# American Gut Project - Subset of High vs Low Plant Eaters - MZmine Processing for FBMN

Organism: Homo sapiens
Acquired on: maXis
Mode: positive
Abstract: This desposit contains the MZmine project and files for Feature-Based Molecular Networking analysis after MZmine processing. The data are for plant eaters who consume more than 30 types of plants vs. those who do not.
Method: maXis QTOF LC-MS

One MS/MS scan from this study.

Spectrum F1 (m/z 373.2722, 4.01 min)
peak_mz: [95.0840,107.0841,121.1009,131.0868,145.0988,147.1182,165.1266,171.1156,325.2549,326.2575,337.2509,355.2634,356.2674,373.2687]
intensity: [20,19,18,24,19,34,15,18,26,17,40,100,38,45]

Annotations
F1 (373.2722): The ion is C24H37O3+. (p = 0.98).
Peak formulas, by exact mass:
- 373.2687: C24H37O3+ precursor
- 355.2634: C24H35O2+ (H2O lost)
- 337.2509: C24H33O+ (2 H2O lost)
- 326.2575: C23H34O+•
- 171.1156: C13H15+
- 165.1266: C11H17O+
- 121.1009: C9H13+
- 107.0841: C8H11+
